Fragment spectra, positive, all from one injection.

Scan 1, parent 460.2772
m/z 56.0500 , 4 C3H6N+; 70.0655 , 15 C4H8N+; 72.0811 , 18 C4H10N+; 84.0446 , 4; 84.0809 , 10 C5H10N+; 86.0966 , 100 C5H12N+; 87.0999 , 6; 101.0711 , 4 C4H9N2O+; 102.0552 , 4; 104.0530 , 3; 110.0716 , 7 C5H8N3+; 116.0708 , 10 C5H10NO2+; 120.0811 , 5 C8H10N+; 129.1025 , 11 C6H13N2O+; 131.1183 , 23 C6H15N2O+; 136.0765 , 4 C8H10NO+; 143.1181 , 3; 187.1443 , 11 C9H19N2O2+; 208.0972 , 4; 215.1027 , 4; 215.1392 , 10 C10H19N2O3+; 219.1342 , 4; 225.1239 , 13 C11H17N2O3+; 230.1137 , 4 C9H16N3O4+; 242.1501 , 30 C11H20N3O3+; 243.1537 , 5; 247.1288 , 4 C10H19N2O5+; 263.1392 , 4
Assignment: C20H38N5O7+; most likely C20H37N5O7 as [M+H]+. No structure assigned. RT 138 s.

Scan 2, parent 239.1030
m/z 84.0810 , 11 C5H10N+; 89.0598 , 19 C4H9O2+; 96.0446 , 5 C5H6NO+; 107.0493 , 6 C7H7O+; 133.0863 , 7; 134.0968 , 20 C9H12N+; 137.0714 , 41 C7H9N2O+; 138.0555 , 6 C7H8NO2+; 148.1123 , 9 C10H14N+; 155.0818 , 18 C7H11N2O2+; 161.0713 , 12 C9H9N2O+; 175.1234 , 26; 179.0819 , 36 C9H11N2O2+; 194.0277 , 5; 194.1182 , 8; 197.0927 , 100 C9H13N2O3+; 197.1291 , 8; 198.0963 , 10; 203.0822 , 8 C11H11N2O2+; 211.1444 , 10; 221.0923 , 6 C11H13N2O3+; 221.1287 , 46; 222.0219 , 5; 222.0761 , 7 C11H12NO4+; 222.1324 , 5; 225.0871 , 49 C10H13N2O4+; 226.0907 , 7; 239.1026 , 5 C11H15N2O4+ (precursor)
Assignment: C11H15N2O4+; most likely C11H14N2O4 as [M+H]+. No structure assigned. RT 140 s.

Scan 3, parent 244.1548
m/z 70.0654 , 8; 84.0445 , 7; 85.0649 , 19 C5H9O+; 86.0966 , 100; 96.0445 , 3; 131.0859 , 8 C10H11+; 132.1022 , 10; 145.1016 , 4 C11H13+; 149.0964 , 8 C10H13O+; 163.1118 , 3; 167.1069 , 7 C10H15O2+; 191.1070 , 14 C12H15O2+; 197.1290 , 4; 209.1176 , 14 C12H17O3+; 227.1281 , 10 C12H19O4+
Assignment: Composition C12H22NO4+; not identified further. RT 141 s.

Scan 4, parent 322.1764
m/z 70.0655 , 12 C4H8N+; 72.0811 , 9 C4H10N+; 84.0809 , 15 C5H10N+; 86.0966 , 15 C5H12N+; 98.0602 , 100 C5H8NO+; 99.0636 , 5; 116.0708 , 7 C5H10NO2+; 120.0811 , 36 C8H10N+; 126.0553 , 55 C6H8NO2+; 128.1073 , 4; 130.0866 , 6 C6H12NO2+; 138.0918 , 10 C8H12NO+; 163.0865 , 8 C9H11N2O+; 164.0707 , 4; 168.0656 , 10 C8H10NO3+; 177.1026 , 36 C10H13N2O+; 178.1061 , 4; 181.0975 , 63 C9H13N2O2+; 182.1012 , 4; 185.0926 , 11 C8H13N2O3+; 205.0975 , 6 C11H13N2O2+; 209.1290 , 4; 227.1283 , 9 C12H19O4+; 258.1602 , 9 C15H20N3O+; 259.1446 , 11 C15H19N2O2+; 276.1707 , 16 C15H22N3O2+; 277.1750 , 7; 322.1769 , 22 C16H24N3O4+ (precursor)
Assignment: C16H24N3O4+; most likely C16H23N3O4 as [M+H]+. No structure assigned. RT 142 s.
Structure candidates for C16H23N3O4 [M+H]+, most likely first: 0.10 Gly-Phe-Val, CC(C)C(NC(=O)C(Cc1ccccc1)NC(=O)CN)C(=O)O; 0.90 something else

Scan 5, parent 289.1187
m/z 70.0656 , 11 C4H8N+; 74.0241 , 4; 84.0810 , 4 C5H10N+; 86.0967 , 3; 90.9769 , 7; 116.0709 , 4 C5H10NO2+; 121.0653 , 4; 130.0658 , 5 C9H8N+; 146.0606 , 4; 168.0813 , 5 C12H10N+; 169.0864 , 3; 170.0968 , 45 C12H12N+; 171.1003 , 5; 180.0811 , 15 C13H10N+; 182.0972 , 5 C13H12N+; 188.0712 , 9 C11H10NO2+; 198.0920 , 8 C13H12NO+; 210.0918 , 12 C14H12NO+; 212.0718 , 5 C13H10NO2+; 216.1022 , 100 C13H14NO2+; 217.1057 , 17; 226.0865 , 9 C14H12NO2+; 227.0851 , 48; 245.0956 , 37; 252.1595 , 4; 272.0919 , 41 C15H14NO4+; 273.0957 , 6; 289.1179 , 31 C15H17N2O4+ (precursor)
Assignment: C15H17N2O4+; most likely C15H16N2O4 as [M+H]+. No structure assigned. RT 144 s.
Structure candidates for C15H16N2O4 [M+H]+, most likely first: 0.50 O=C(O)CCC1NC(C(=O)O)Cc2c1[nH]c1ccccc21; 0.05 O=C(O)CCC1(C(=O)O)NCCc2c1[nH]c1ccccc21; 0.45 something else

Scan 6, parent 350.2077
m/z 70.0655 , 8 C4H8N+; 72.0811 , 5 C4H10N+; 84.0810 , 6 C5H10N+; 86.0966 , 30 C5H12N+; 116.0708 , 26 C5H10NO2+; 120.0811 , 28 C8H10N+; 129.1026 , 3; 132.1023 , 10 C6H14NO2+; 136.0761 , 76 C8H10NO+; 193.0978 , 100 C10H13N2O2+; 207.1133 , 16 C11H15N2O2+; 221.0922 , 12 C11H13N2O3+; 233.1650 , 12 C14H21N2O+; 261.1599 , 3; 350.2079 , 3 C18H28N3O4+ (precursor)
Assignment: C18H28N3O4+; most likely C18H27N3O4 as [M+H]+. No structure assigned. RT 145 s.

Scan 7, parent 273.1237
m/z 70.0655 , 4; 86.0966 , 4; 149.1078 , 8 C9H13N2+; 209.1078 , 41 C14H13N2+; 210.1116 , 7; 228.1231 , 3; 255.1129 , 100 C15H15N2O2+; 256.1165 , 15; 273.1231 , 30 C15H17N2O3+ (precursor)
Assignment: C15H17N2O3+; most likely C15H16N2O3 as [M+H]+. No structure assigned. Likely class: Carboxylic acids and derivatives. RT 146 s.

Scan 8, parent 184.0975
m/z 84.9599 , 5; 96.0809 , 4 C6H10N+; 110.0603 , 16 C6H8NO+; 122.0967 , 5 C8H12N+; 124.0760 , 100 C7H10NO+; 125.0794 , 8; 138.0918 , 24 C8H12NO+; 166.0866 , 29 C9H12NO2+; 184.0973 , 68 C9H14NO3+ (precursor)
Assignment: C9H14NO3+; most likely C9H13NO3 as [M+H]+. No structure assigned. RT 147 s.
Structure candidates for C9H13NO3 [M+H]+, most likely first: 0.07 CC1(C)OC(=O)C2C(=O)NCCC21; 0.04 O=C(O)CC12CCCN1C(=O)CC2 (in silico); 0.89 something else

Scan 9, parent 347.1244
m/z 86.0966 , 13 C5H12N+; 138.0554 , 19 C7H8NO2+; 143.1183 , 13; 164.0708 , 17 C9H10NO2+; 166.0502 , 16 C8H8NO3+; 168.0883 , 27; 169.0962 , 16; 182.0818 , 15 C9H12NO3+; 198.0921 , 5 C13H12NO+; 208.0610 , 22 C10H10NO4+; 226.0865 , 20 C14H12NO2+; 240.1022 , 17 C15H14NO2+; 241.0970 , 18 C14H13N2O2+; 256.0971 , 15 C15H14NO3+; 267.1128 , 5 C16H15N2O2+; 268.0971 , 21 C16H14NO3+; 269.0913 , 12; 283.1076 , 7 C16H15N2O3+; 284.0920 , 43 C16H14NO4+; 286.1076 , 10 C16H16NO4+; 287.1025 , 25 C15H15N2O4+; 301.1185 , 22 C16H17N2O4+; 311.1031 , 7 C17H15N2O4+; 312.0871 , 8 C17H14NO5+; 319.1295 , 8 C16H19N2O5+; 329.1138 , 6 C17H17N2O5+; 330.0979 , 10 C17H16NO6+; 347.1241 , 100 C17H19N2O6+ (precursor)
Assignment: Composition C17H19N2O6+; not identified further. RT 147 s.

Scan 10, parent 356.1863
m/z 58.0657 , 22 C3H8N+; 70.0655 , 12 C4H8N+; 72.0811 , 43 C4H10N+; 84.0810 , 9 C5H10N+; 86.0602 , 10 C4H8NO+; 86.0965 , 20 C5H12N+; 88.0758 , 22 C4H10NO+; 103.0389 , 5 C4H7O3+; 112.0758 , 6 C6H10NO+; 116.0707 , 6 C5H10NO2+; 126.0915 , 5 C7H12NO+; 130.0654 , 7 C9H8N+; 131.0690 , 4; 132.1024 , 5 C6H14NO2+; 150.0553 , 9 C8H8NO2+; 151.0586 , 6; 152.0708 , 10 C8H10NO2+; 153.0742 , 6; 196.0972 , 5 C10H14NO3+; 214.1078 , 26 C10H16NO4+; 225.0872 , 4; 226.9941 , 8; 232.1182 , 23; 280.1095 , 5 C18H16O3+•; 282.1319 , 7; 294.1323 , 4; 296.1040 , 4; 356.1858 , 100 C21H26NO4+ (precursor)
Assignment: Composition C21H26NO4+; not identified further. RT 150 s.

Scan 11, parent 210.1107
m/z 62.9822 , 3; 87.0441 , 5 C4H7O2+; 107.0857 , 4; 124.0760 , 100 C7H10NO+; 126.0917 , 6 C7H12NO+; 133.1016 , 9; 138.0918 , 12 C8H12NO+; 147.1171 , 7; 151.1121 , 4; 164.1072 , 9; 166.1228 , 6; 168.0768 , 3; 176.1074 , 4; 192.1023 , 8; 193.1231 , 5; 194.1181 , 12; 210.1124 , 19 C9H17NNaO3+ (precursor)
Assignment: C9H17NNaO3+; most likely C9H17NO3 as [M+Na]+. No structure assigned. Another ion of the same compound would help confirm this. RT 152 s.

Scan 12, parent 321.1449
m/z 70.0655 , 4 C4H8N+; 84.0809 , 4 C5H10N+; 116.0708 , 17 C5H10NO2+; 120.0811 , 7 C8H10N+; 122.0603 , 25 C7H8NO+; 136.0761 , 58 C8H10NO+; 137.0794 , 5; 150.0552 , 28 C8H8NO2+; 164.0707 , 100 C9H10NO2+; 165.0742 , 10; 168.0655 , 6 C8H10NO3+; 177.1029 , 4 C10H13N2O+; 178.0867 , 9 C10H12NO2+; 182.0816 , 66 C9H12NO3+; 183.0849 , 6; 321.1432 , 3 C16H21N2O5+ (precursor)
Assignment: Best ion formula, uncertain: C16H21N2O5+. Another ion of the same compound would help confirm this. RT 154 s.

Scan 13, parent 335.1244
m/z 70.0655 , 17 C4H8N+; 84.0810 , 23 C5H10N+; 86.0967 , 19 C5H12N+; 112.0762 , 6 C6H10NO+; 116.0709 , 28 C5H10NO2+; 120.0810 , 31 C8H10N+; 140.0712 , 9 C7H10NO2+; 142.1230 , 7; 144.1023 , 84 C7H14NO2+; 159.0919 , 9 C10H11N2+; 191.1185 , 11 C11H15N2O+; 192.1023 , 9 C11H14NO2+; 226.0863 , 6 C14H12NO2+; 229.0975 , 6 C13H13N2O2+; 244.0969 , 7 C14H14NO3+; 245.1046 , 9; 254.0815 , 9 C15H12NO3+; 257.0925 , 8 C14H13N2O3+; 271.1084 , 7 C15H15N2O3+; 272.0921 , 9 C15H14NO4+; 286.0948 , 6; 289.1186 , 34 C15H17N2O4+; 299.1023 , 14 C16H15N2O4+; 300.0871 , 7 C16H14NO5+; 317.1135 , 100 C16H17N2O5+; 317.1509 , 7; 318.1164 , 16; 335.1245 , 67 C16H19N2O6+ (precursor)
Assignment: Level 4: C16H18N2O6 | [M+H]+. RT 154 s.

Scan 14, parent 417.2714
m/z 70.0655 , 9 C4H8N+; 72.0811 , 100 C4H10N+; 73.0844 , 4; 86.0966 , 32 C5H12N+; 87.0554 , 4; 114.0916 , 4; 132.1022 , 5 C6H14NO2+; 159.0920 , 6 C10H11N2+; 159.1130 , 62 C7H15N2O2+; 160.1161 , 4; 186.1242 , 6 C8H16N3O2+; 187.1082 , 45 C8H15N2O3+; 188.1118 , 4; 229.1549 , 3; 231.1705 , 34 C11H23N2O3+; 232.1741 , 3; 241.1549 , 5 C12H21N2O3+; 247.1114 , 4; 273.1348 , 7 C13H21O6+; 286.1764 , 9 C13H24N3O4+
Assignment: C19H37N4O6+; most likely C19H36N4O6 as [M+H]+. No structure assigned. RT 155 s.

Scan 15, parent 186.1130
m/z 55.0548 , 5 C4H7+; 83.0857 , 11 C6H11+; 126.0917 , 100 C7H12NO+; 127.0949 , 7; 186.1129 , 34 C9H16NO3+ (precursor)
Assignment: Composition C9H16NO3+; not identified further. RT 157 s.

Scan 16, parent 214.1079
m/z 70.0655 , 5 C4H8N+; 82.0653 , 8 C5H8N+; 83.0858 , 5 C6H11+; 85.0649 , 3; 86.0965 , 6 C5H12N+; 88.0758 , 6 C4H10NO+; 93.0701 , 5 C7H9+; 109.0651 , 4; 109.1015 , 3; 113.9640 , 11; 126.0554 , 9 C6H8NO2+; 126.0917 , 11 C7H12NO+; 133.1016 , 8; 135.1174 , 6; 151.1121 , 3; 163.0545 , 3; 168.1022 , 100 C9H14NO2+; 169.1057 , 10; 170.1180 , 3; 179.1073 , 4; 181.0656 , 8; 191.0501 , 18; 195.1214 , 5; 196.1337 , 3; 209.0603 , 24
Assignment: C10H16NO4+; most likely C10H15NO4 as [M+H]+. No structure assigned. RT 157 s.
Structure candidates for C10H15NO4 [M+H]+, most likely first: 0.17 kainic acid, C=C(C)C1CNC(C(=O)O)C1CC(=O)O; 0.12 CC1(C)OC(=O)CC2C(C(=O)O)NCC21; 0.71 something else

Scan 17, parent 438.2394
m/z 70.0655 , 10 C4H8N+; 72.0811 , 23 C4H10N+; 84.0810 , 8 C5H10N+; 86.0966 , 5; 100.0759 , 2 C5H10NO+; 110.0965 , 4 C7H12N+; 112.1120 , 3 C7H14N+; 113.0711 , 8 C5H9N2O+; 116.0709 , 2; 120.0809 , 3; 155.1182 , 42 C8H15N2O+; 156.1215 , 3; 172.1447 , 13 C8H18N3O+; 225.0908 , 5 C15H13O2+; 250.0866 , 2; 251.0704 , 8 C16H11O3+; 292.0975 , 3 C18H14NO3+; 293.0814 , 6 C18H13O4+; 338.1754 , 3 C21H24NO3+; 339.1701 , 4 C20H23N2O3+; 349.1554 , 2 C21H21N2O3+; 350.1387 , 2 C21H20NO4+; 363.1699 , 4 C22H23N2O3+; 364.1541 , 3 C22H22NO4+; 420.2286 , 5 C25H30N3O3+; 421.2123 , 31 C25H29N2O4+; 422.2155 , 9; 438.2390 , 100 C25H32N3O4+ (precursor)
Assignment: Formula C25H31N3O4, ion [M+H]+. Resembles Lunarine (O=C1CCC23C=CC(O)=NCCCCNCCCN=C(O)C=Cc4ccc(c2c4)OC3C1) but not peak for peak; possibly an isomer. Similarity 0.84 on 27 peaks. RT 158 s.

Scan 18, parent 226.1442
m/z 55.0548 , 9 C4H7+; 81.0700 , 6 C6H9+; 83.0857 , 13 C6H11+; 90.9767 , 5; 105.0701 , 15 C8H9+; 107.0857 , 20 C8H11+; 121.1015 , 8 C9H13+; 124.0761 , 8 C7H10NO+; 124.1124 , 4 C8H14N+; 126.0917 , 39 C7H12NO+; 131.0860 , 21 C10H11+; 138.1282 , 5 C9H16N+; 145.1016 , 26 C11H13+; 147.1172 , 6 C11H15+; 149.0964 , 100 C10H13O+; 150.0998 , 5; 152.1073 , 6 C9H14NO+; 163.1120 , 16 C11H15O+; 164.1073 , 8 C10H14NO+; 166.1229 , 9 C10H16NO+; 167.1070 , 88 C10H15O2+; 168.1103 , 5; 180.1025 , 6 C10H14NO2+; 191.1070 , 21 C12H15O2+; 194.1182 , 46 C11H16NO2+; 209.1177 , 15 C12H17O3+; 209.1289 , 5; 210.1127 , 9 C11H16NO3+
Assignment: Composition C12H20NO3+; not identified further. RT 159 s.

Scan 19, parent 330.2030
m/z 70.0654 , 9 C4H8N+; 72.0811 , 29 C4H10N+; 84.0810 , 25 C5H10N+; 86.0965 , 27 C5H12N+; 88.0759 , 5 C4H10NO+; 90.0551 , 4 C3H8NO2+; 107.0493 , 3 C7H7O+; 113.0711 , 7 C5H9N2O+; 116.0709 , 5 C5H10NO2+; 120.0810 , 5 C8H10N+; 124.0760 , 4 C7H10NO+; 132.1022 , 9 C6H14NO2+; 133.0652 , 12 C9H9O+; 141.0661 , 13 C6H9N2O2+; 146.1180 , 5 C7H16NO2+; 159.1128 , 7 C7H15N2O2+; 161.0600 , 4 C10H9O2+; 171.1494 , 10 C9H19N2O+; 172.1337 , 4 C9H18NO2+; 173.1290 , 15 C8H17N2O2+; 180.1017 , 3 C10H14NO2+; 199.1439 , 4 C10H19N2O2+; 280.1661 , 7 C14H22N3O3+; 298.1764 , 51 C14H24N3O4+; 299.1797 , 6; 312.1929 , 13 C15H26N3O4+; 313.1951 , 3; 330.2025 , 100 C15H28N3O5+ (precursor)
Assignment: Composition C15H28N3O5+; not identified further. RT 160 s.

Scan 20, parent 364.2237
m/z 70.0655 , 14 C4H8N+; 71.0495 , 11 C4H7O+; 72.0811 , 47 C4H10N+; 84.0810 , 16 C5H10N+; 86.0966 , 23 C5H12N+; 87.0554 , 10 C3H7N2O+; 95.0856 , 12 C7H11+; 110.0715 , 7 C5H8N3+; 116.0708 , 10 C5H10NO2+; 120.0811 , 43 C8H10N+; 121.1014 , 8 C9H13+; 130.0867 , 6 C6H12NO2+; 133.1015 , 6 C10H13+; 135.1172 , 11 C10H15+; 136.0763 , 9 C8H10NO+; 149.0599 , 8 C9H9O2+; 154.0840 , 9; 162.0918 , 9 C10H12NO+; 164.0701 , 7 C9H10NO2+; 171.1495 , 40 C9H19N2O+; 182.0815 , 10 C9H12NO3+; 199.1448 , 13 C10H19N2O2+; 207.1133 , 100 C11H15N2O2+; 235.1078 , 13 C12H15N2O3+; 253.1525 , 28; 275.2008 , 6 C18H27O2+; 347.1219 , 6; 364.2218 , 9 C19H30N3O4+ (precursor)
Assignment: C19H30N3O4+; most likely C19H29N3O4 as [M+H]+. No structure assigned. RT 160 s.
Structure candidates for C19H29N3O4 [M+H]+, most likely first: 0.11 Val-Val-Phe, CC(C)C(N)C(=O)NC(C(=O)NC(Cc1ccccc1)C(=O)O)C(C)C; 0.89 something else

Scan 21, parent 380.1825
m/z 56.0500 , 4; 70.0655 , 4 C4H8N+; 74.0603 , 9 C3H8NO+; 84.0445 , 4; 84.0809 , 6 C5H10N+; 86.0965 , 30 C5H12N+; 101.0711 , 18 C4H9N2O+; 114.1028 , 4; 120.0447 , 25 C7H6NO+; 120.0810 , 21 C8H10N+; 124.0761 , 4; 126.0916 , 5 C7H12NO+; 142.1230 , 7 C8H16NO+; 143.1183 , 6 C7H15N2O+; 166.0866 , 7 C9H12NO2+; 187.1445 , 100 C9H19N2O2+; 188.1482 , 10; 215.1392 , 14 C10H19N2O3+; 219.0767 , 5 C11H11N2O3+; 221.1286 , 24 C12H17N2O2+; 222.1323 , 3; 243.1346 , 4; 249.1242 , 3; 269.1109 , 4
Assignment: C18H26N3O6+; most likely C18H25N3O6 as [M+H]+. No structure assigned. RT 161 s.

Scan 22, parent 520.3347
m/z 70.0655 , 4; 86.0966 , 6; 87.0442 , 8 C4H7O2+; 89.0598 , 100 C4H9O2+; 90.0631 , 3; 133.0863 , 57 C6H13O3+; 134.0896 , 4; 177.1125 , 12 C8H17O4+
Assignment: Composition C22H50NO12+; not identified further. RT 161 s.

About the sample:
Species: Homo sapiens
Acquired on: Q Exactive
Study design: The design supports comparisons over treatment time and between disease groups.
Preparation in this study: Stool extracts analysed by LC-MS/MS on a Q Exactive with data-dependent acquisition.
Material: feces
Clinical group: inflammatory bowel disease
Time: week 4
Project: Untargeted Metabolomics Samples UCSD
